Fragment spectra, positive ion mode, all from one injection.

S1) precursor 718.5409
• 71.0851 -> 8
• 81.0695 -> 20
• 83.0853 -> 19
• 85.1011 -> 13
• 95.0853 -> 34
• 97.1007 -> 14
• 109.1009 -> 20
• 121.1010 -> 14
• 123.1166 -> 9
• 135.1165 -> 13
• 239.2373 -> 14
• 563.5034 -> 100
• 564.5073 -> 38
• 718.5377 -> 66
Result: Composition C39H77NO8P+; not identified further. Estimated probability 0.99. RT = 16.8 min.
Assigned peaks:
  71.0851 C5H11+
  81.0695 C6H9+
  83.0853 C6H11+
  85.1011 C6H13+
  95.0853 C7H11+
  97.1007 C7H13+
  109.1009 C8H13+
  121.1010 C9H13+
  123.1166 C9H15+
  135.1165 C10H15+
  239.2373 C16H31O+
  563.5034 C36H67O4+
  718.5377 precursor

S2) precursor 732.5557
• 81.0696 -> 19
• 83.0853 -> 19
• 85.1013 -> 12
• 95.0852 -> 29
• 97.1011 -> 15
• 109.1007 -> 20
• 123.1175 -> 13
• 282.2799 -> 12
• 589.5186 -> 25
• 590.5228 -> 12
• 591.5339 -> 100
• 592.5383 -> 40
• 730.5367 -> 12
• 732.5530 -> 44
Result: [M+H]+ of PE 35:1, C40H78NO8P (rule-based lipid annotation). RT = 16.8 min.
Assigned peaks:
  81.0696 C6H9+
  83.0853 C6H11+
  85.1013 C6H13+
  95.0852 C7H11+
  97.1011 C7H13+
  109.1007 C8H13+
  123.1175 C9H15+
  282.2799 C18H36NO+
  589.5186 C38H69O4+
  591.5339 C38H71O4+
  732.5530 precursor

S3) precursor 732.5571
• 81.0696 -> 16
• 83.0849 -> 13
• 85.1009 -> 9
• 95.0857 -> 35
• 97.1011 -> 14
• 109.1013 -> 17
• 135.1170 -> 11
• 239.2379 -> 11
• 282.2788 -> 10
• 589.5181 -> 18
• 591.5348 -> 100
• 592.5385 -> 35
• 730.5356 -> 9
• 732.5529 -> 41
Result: [M+H]+ of PE 35:1, C40H78NO8P (rule-based lipid annotation). RT = 16.4 min.
Assigned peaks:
  81.0696 C6H9+
  83.0849 C6H11+
  85.1009 C6H13+
  95.0857 C7H11+
  97.1011 C7H13+
  109.1013 C8H13+
  135.1170 C10H15+
  282.2788 C18H36NO+
  589.5181 C38H69O4+
  591.5348 C38H71O4+
  732.5529 precursor

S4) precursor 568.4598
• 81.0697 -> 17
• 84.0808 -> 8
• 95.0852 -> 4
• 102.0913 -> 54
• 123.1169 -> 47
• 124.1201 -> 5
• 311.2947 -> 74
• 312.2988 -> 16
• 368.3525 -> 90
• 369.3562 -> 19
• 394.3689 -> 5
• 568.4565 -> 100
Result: C33H62NO6+; most likely C33H61NO6 as [M+H]+. No structure assigned. Estimated probability 0.97. RT = 16.8 min.
Structure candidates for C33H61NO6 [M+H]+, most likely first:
  CCCCCCCCCCCCCCCCCC(=O)OCCN1C(C)(C)CC(OC(=O)CCC(=O)O)CC1(C)C (in silico): 0.22
  not listed: 0.78
Assigned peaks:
  81.0697 C6H9+
  84.0808 C5H10N+
  95.0852 C7H11+
  102.0913 C5H12NO+
  123.1169 C9H15+
  311.2947 C20H39O2+
  368.3525 C23H46NO2+
  394.3689 C25H48NO2+
  568.4565 precursor

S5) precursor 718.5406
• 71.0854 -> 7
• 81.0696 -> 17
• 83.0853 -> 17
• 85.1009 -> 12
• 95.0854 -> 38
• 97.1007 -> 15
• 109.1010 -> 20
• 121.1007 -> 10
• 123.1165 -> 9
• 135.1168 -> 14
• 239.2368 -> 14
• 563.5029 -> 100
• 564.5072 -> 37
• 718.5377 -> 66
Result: Composition C39H77NO8P+; not identified further. Estimated probability 0.99. RT = 16.8 min.
Assigned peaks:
  71.0854 C5H11+
  81.0696 C6H9+
  83.0853 C6H11+
  85.1009 C6H13+
  95.0854 C7H11+
  97.1007 C7H13+
  109.1010 C8H13+
  121.1007 C9H13+
  123.1165 C9H15+
  135.1168 C10H15+
  239.2368 C16H31O+
  563.5029 C36H67O4+
  718.5377 precursor

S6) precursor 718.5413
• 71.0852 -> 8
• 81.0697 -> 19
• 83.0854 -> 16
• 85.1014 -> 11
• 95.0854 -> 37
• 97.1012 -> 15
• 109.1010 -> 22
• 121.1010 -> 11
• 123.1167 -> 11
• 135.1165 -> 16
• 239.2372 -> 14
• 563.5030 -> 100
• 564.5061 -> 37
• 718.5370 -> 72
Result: Composition C39H77NO8P+; not identified further. Estimated probability 0.99. RT = 16.5 min.
Assigned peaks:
  71.0852 C5H11+
  81.0697 C6H9+
  83.0854 C6H11+
  85.1014 C6H13+
  95.0854 C7H11+
  97.1012 C7H13+
  109.1010 C8H13+
  121.1010 C9H13+
  123.1167 C9H15+
  135.1165 C10H15+
  239.2372 C16H31O+
  563.5030 C36H67O4+
  718.5370 precursor

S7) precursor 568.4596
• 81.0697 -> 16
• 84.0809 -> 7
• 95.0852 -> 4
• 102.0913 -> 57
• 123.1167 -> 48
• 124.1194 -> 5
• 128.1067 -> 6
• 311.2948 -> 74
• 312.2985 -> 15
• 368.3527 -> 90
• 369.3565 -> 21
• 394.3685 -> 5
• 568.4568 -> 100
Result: C33H62NO6+; most likely C33H61NO6 as [M+H]+. No structure assigned. Estimated probability 0.96. RT = 16.7 min.
Structure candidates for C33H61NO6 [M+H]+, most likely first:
  CCCCCCCCCCCCCCCCCC(=O)OCCN1C(C)(C)CC(OC(=O)CCC(=O)O)CC1(C)C (in silico): 0.22
  not listed: 0.78
Assigned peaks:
  81.0697 C6H9+
  84.0809 C5H10N+
  95.0852 C7H11+
  102.0913 C5H12NO+
  123.1167 C9H15+
  128.1067 C7H14NO+
  311.2948 C20H39O2+
  368.3527 C23H46NO2+
  394.3685 C25H48NO2+
  568.4568 precursor

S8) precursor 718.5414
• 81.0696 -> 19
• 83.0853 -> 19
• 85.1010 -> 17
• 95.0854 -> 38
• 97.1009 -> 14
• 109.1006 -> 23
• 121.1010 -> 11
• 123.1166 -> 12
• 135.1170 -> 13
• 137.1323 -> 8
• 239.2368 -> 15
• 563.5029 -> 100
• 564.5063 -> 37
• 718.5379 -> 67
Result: Composition C39H77NO8P+; not identified further. Estimated probability 0.99. RT = 16.4 min.
Assigned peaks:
  81.0696 C6H9+
  83.0853 C6H11+
  85.1010 C6H13+
  95.0854 C7H11+
  97.1009 C7H13+
  109.1006 C8H13+
  121.1010 C9H13+
  123.1166 C9H15+
  135.1170 C10H15+
  137.1323 C10H17+
  239.2368 C16H31O+
  563.5029 C36H67O4+
  718.5379 precursor

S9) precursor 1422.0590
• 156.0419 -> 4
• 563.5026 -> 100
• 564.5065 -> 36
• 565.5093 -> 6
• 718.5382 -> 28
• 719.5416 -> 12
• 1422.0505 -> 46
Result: No annotation. RT = 16.5 min

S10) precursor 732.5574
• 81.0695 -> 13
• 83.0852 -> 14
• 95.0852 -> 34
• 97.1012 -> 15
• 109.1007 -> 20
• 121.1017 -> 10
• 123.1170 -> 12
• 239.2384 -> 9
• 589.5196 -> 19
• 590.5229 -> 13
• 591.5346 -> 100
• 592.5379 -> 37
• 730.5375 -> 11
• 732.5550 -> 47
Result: Level 3: PE 35:1 | C40H78NO8P | [M+H]+. RT = 16.6 min.
Assigned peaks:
  81.0695 C6H9+
  83.0852 C6H11+
  95.0852 C7H11+
  97.1012 C7H13+
  109.1007 C8H13+
  121.1017 C9H13+
  123.1170 C9H15+
  589.5196 C38H69O4+
  591.5346 C38H71O4+
  732.5550 precursor

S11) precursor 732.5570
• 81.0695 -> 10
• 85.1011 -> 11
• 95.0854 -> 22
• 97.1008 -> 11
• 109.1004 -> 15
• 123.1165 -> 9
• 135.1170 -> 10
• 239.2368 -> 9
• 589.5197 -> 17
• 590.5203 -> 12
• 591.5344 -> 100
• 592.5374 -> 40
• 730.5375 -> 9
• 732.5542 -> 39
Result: Lipid: PE 35:1 (C40H78NO8P, [M+H]+). RT = 16.5 min.
Assigned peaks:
  81.0695 C6H9+
  85.1011 C6H13+
  95.0854 C7H11+
  97.1008 C7H13+
  109.1004 C8H13+
  123.1165 C9H15+
  135.1170 C10H15+
  239.2368 C16H31O+
  589.5197 C38H69O4+
  591.5344 C38H71O4+
  732.5542 precursor

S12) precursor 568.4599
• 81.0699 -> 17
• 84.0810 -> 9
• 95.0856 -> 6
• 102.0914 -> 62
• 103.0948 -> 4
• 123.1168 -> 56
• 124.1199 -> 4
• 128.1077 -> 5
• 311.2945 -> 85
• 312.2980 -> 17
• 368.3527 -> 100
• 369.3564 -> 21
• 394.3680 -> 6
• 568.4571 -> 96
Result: C33H62NO6+; most likely C33H61NO6 as [M+H]+. No structure assigned. Estimated probability 0.96. RT = 16.7 min.
Structure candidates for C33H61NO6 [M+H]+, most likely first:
  CCCCCCCCCCCCCCCCCC(=O)OCCN1C(C)(C)CC(OC(=O)CCC(=O)O)CC1(C)C (in silico): 0.22
  not listed: 0.78
Assigned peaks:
  81.0699 C6H9+
  84.0810 C5H10N+
  95.0856 C7H11+
  102.0914 C5H12NO+
  123.1168 C9H15+
  128.1077 C7H14NO+
  311.2945 C20H39O2+
  368.3527 C23H46NO2+
  394.3680 C25H48NO2+
  568.4571 precursor

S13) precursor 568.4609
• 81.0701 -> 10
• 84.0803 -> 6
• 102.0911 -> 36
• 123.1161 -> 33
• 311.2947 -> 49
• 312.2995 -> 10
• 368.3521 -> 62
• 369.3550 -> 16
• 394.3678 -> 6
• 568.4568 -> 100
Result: C33H62NO6+; most likely C33H61NO6 as [M+H]+. No structure assigned. Estimated probability 0.97. RT = 16.5 min.
Structure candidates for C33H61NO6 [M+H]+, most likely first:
  CCCCCCCCCCCCCCCCCC(=O)OCCN1C(C)(C)CC(OC(=O)CCC(=O)O)CC1(C)C (in silico): 0.22
  not listed: 0.78
Assigned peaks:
  81.0701 C6H9+
  84.0803 C5H10N+
  102.0911 C5H12NO+
  123.1161 C9H15+
  311.2947 C20H39O2+
  368.3521 C23H46NO2+
  394.3678 C25H48NO2+
  568.4568 precursor

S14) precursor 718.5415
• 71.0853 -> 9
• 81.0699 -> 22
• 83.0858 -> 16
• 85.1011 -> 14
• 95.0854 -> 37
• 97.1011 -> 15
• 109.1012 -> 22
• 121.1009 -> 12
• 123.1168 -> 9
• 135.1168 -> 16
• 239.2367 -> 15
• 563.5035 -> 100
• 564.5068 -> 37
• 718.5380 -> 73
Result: Composition C39H77NO8P+; not identified further. Estimated probability 0.99. RT = 16.6 min.
Assigned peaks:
  71.0853 C5H11+
  81.0699 C6H9+
  83.0858 C6H11+
  85.1011 C6H13+
  95.0854 C7H11+
  97.1011 C7H13+
  109.1012 C8H13+
  121.1009 C9H13+
  123.1168 C9H15+
  135.1168 C10H15+
  239.2367 C16H31O+
  563.5035 C36H67O4+
  718.5380 precursor

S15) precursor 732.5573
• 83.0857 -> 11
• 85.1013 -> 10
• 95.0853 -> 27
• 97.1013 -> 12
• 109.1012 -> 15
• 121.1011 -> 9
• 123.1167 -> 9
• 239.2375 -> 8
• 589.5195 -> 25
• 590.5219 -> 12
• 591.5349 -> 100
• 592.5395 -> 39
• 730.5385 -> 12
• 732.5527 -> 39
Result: Lipid: PE 35:1 (C40H78NO8P, [M+H]+). Sum composition; the individual chains are not resolved. RT = 16.8 min.
Assigned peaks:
  83.0857 C6H11+
  85.1013 C6H13+
  95.0853 C7H11+
  97.1013 C7H13+
  109.1012 C8H13+
  121.1011 C9H13+
  123.1167 C9H15+
  239.2375 C16H31O+
  589.5195 C38H69O4+
  591.5349 C38H71O4+
  732.5527 precursor

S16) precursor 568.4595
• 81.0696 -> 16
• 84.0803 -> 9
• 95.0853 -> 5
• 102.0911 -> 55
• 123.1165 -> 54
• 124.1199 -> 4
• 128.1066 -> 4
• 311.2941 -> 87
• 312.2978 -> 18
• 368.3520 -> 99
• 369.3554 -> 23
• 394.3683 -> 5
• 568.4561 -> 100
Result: C33H62NO6+; most likely C33H61NO6 as [M+H]+. No structure assigned. Estimated probability 0.96. RT = 17.0 min.
Structure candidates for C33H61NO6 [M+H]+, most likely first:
  CCCCCCCCCCCCCCCCCC(=O)OCCN1C(C)(C)CC(OC(=O)CCC(=O)O)CC1(C)C (in silico): 0.22
  not listed: 0.78
Assigned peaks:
  81.0696 C6H9+
  84.0803 C5H10N+
  95.0853 C7H11+
  102.0911 C5H12NO+
  123.1165 C9H15+
  128.1066 C7H14NO+
  311.2941 C20H39O2+
  368.3520 C23H46NO2+
  394.3683 C25H48NO2+
  568.4561 precursor

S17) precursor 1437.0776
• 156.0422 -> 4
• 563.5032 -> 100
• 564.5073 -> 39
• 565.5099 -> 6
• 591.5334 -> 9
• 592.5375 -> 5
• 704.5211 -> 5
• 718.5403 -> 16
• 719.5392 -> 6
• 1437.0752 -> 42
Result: No confident match or formula. RT = 16.9 min

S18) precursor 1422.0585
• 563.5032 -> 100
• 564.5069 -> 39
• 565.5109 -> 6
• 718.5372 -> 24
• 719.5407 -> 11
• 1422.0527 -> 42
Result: No confident match or formula. RT = 17.0 min

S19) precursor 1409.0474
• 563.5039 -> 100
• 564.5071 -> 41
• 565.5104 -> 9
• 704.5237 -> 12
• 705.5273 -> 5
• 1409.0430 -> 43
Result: No annotation. RT = 16.7 min

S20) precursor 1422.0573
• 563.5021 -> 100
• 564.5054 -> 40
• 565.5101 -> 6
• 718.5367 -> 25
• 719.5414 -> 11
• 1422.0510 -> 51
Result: No confident match or formula. RT = 16.5 min

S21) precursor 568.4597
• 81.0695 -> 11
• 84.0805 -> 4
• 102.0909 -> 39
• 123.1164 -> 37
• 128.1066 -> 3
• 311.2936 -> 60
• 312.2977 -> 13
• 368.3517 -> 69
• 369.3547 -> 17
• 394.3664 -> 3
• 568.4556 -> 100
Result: C33H62NO6+; most likely C33H61NO6 as [M+H]+. No structure assigned. Class: Fatty Acyls. Estimated probability 0.96. RT = 17.0 min.
Structure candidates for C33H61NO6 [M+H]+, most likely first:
  CCCCCCCCCCCCCCCCCC(=O)OCCN1C(C)(C)CC(OC(=O)CCC(=O)O)CC1(C)C (in silico): 0.22
  not listed: 0.78
Assigned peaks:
  81.0695 C6H9+
  84.0805 C5H10N+
  102.0909 C5H12NO+
  123.1164 C9H15+
  128.1066 C7H14NO+
  311.2936 C20H39O2+
  368.3517 C23H46NO2+
  394.3664 C25H48NO2+
  568.4556 precursor

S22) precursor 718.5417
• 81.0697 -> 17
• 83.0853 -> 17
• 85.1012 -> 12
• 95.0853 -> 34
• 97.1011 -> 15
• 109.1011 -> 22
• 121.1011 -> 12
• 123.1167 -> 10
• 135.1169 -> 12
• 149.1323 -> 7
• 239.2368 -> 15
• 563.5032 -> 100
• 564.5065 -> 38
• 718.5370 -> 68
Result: Composition C39H77NO8P+; not identified further. Estimated probability 0.99. RT = 16.6 min.
Assigned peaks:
  81.0697 C6H9+
  83.0853 C6H11+
  85.1012 C6H13+
  95.0853 C7H11+
  97.1011 C7H13+
  109.1011 C8H13+
  121.1011 C9H13+
  123.1167 C9H15+
  135.1169 C10H15+
  149.1323 C11H17+
  239.2368 C16H31O+
  563.5032 C36H67O4+
  718.5370 precursor

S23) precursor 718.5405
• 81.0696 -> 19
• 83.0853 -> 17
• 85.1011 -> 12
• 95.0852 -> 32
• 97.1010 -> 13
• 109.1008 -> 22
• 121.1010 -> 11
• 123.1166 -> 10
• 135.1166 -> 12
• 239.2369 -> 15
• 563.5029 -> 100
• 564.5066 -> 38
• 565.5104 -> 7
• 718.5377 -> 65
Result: Composition C39H77NO8P+; not identified further. Estimated probability 0.99. RT = 17.0 min.
Assigned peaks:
  81.0696 C6H9+
  83.0853 C6H11+
  85.1011 C6H13+
  95.0852 C7H11+
  97.1010 C7H13+
  109.1008 C8H13+
  121.1010 C9H13+
  123.1166 C9H15+
  135.1166 C10H15+
  239.2369 C16H31O+
  563.5029 C36H67O4+
  718.5377 precursor

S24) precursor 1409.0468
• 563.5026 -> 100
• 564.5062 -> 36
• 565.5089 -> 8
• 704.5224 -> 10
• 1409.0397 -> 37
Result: No annotation. RT = 16.4 min

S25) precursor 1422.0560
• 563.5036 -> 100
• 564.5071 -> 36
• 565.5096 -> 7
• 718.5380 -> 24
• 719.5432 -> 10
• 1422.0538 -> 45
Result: No confident match or formula. RT = 16.8 min

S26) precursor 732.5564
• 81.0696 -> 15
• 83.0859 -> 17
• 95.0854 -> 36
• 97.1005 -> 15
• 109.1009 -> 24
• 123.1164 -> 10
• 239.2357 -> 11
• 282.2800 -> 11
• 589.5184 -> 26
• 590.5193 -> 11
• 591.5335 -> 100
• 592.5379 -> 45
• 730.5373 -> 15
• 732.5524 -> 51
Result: Fragments are those of a phosphatidylethanolamine. Mass fits PE 35:1, C40H78NO8P, as [M+H]+. Only the total of carbons and double bonds is known. RT = 16.8 min.
Assigned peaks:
  81.0696 C6H9+
  83.0859 C6H11+
  95.0854 C7H11+
  97.1005 C7H13+
  109.1009 C8H13+
  123.1164 C9H15+
  239.2357 C16H31O+
  589.5184 C38H69O4+
  591.5335 C38H71O4+
  732.5524 precursor

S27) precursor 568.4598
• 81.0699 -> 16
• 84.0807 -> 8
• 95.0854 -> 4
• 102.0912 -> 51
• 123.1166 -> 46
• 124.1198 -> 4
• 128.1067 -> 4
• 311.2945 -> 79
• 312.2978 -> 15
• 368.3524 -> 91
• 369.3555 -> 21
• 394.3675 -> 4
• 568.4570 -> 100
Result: C33H62NO6+; most likely C33H61NO6 as [M+H]+. No structure assigned. Estimated probability 0.96. RT = 17.0 min.
Structure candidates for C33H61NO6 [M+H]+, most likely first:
  CCCCCCCCCCCCCCCCCC(=O)OCCN1C(C)(C)CC(OC(=O)CCC(=O)O)CC1(C)C (in silico): 0.22
  not listed: 0.78
Assigned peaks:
  81.0699 C6H9+
  84.0807 C5H10N+
  95.0854 C7H11+
  102.0912 C5H12NO+
  123.1166 C9H15+
  128.1067 C7H14NO+
  311.2945 C20H39O2+
  368.3524 C23H46NO2+
  394.3675 C25H48NO2+
  568.4570 precursor

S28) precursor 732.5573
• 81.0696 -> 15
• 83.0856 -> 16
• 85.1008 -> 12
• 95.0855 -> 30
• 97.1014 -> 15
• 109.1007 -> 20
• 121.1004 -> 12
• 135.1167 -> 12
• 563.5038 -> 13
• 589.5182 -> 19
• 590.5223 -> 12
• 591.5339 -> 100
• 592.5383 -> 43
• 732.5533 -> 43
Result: Fragments are those of a phosphatidylethanolamine. Mass fits PE 35:1, C40H78NO8P, as [M+H]+. RT = 16.6 min.
Assigned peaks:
  81.0696 C6H9+
  83.0856 C6H11+
  85.1008 C6H13+
  95.0855 C7H11+
  97.1014 C7H13+
  109.1007 C8H13+
  121.1004 C9H13+
  135.1167 C10H15+
  563.5038 C36H67O4+
  589.5182 C38H69O4+
  591.5339 C38H71O4+
  732.5533 precursor

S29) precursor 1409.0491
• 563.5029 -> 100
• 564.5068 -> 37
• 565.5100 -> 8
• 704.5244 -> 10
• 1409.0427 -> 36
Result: Unassigned. RT = 16.7 min

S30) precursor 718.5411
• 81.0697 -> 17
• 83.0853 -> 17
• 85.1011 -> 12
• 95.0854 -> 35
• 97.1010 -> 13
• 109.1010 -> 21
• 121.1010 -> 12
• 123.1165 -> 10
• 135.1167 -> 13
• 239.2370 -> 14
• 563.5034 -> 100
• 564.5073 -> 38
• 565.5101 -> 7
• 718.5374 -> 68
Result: Composition C39H77NO8P+; not identified further. Estimated probability 0.99. RT = 16.8 min.
Assigned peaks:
  81.0697 C6H9+
  83.0853 C6H11+
  85.1011 C6H13+
  95.0854 C7H11+
  97.1010 C7H13+
  109.1010 C8H13+
  121.1010 C9H13+
  123.1165 C9H15+
  135.1167 C10H15+
  239.2370 C16H31O+
  563.5034 C36H67O4+
  718.5374 precursor

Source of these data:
Sample origin: Burkholderia
Acquired on: impact
Medium: LB
Extract: ethyl acetate
Genotype: wild type
Strain: Burkholderia cenocepacia J2315
Project: Burkholderia trimethoprim LB
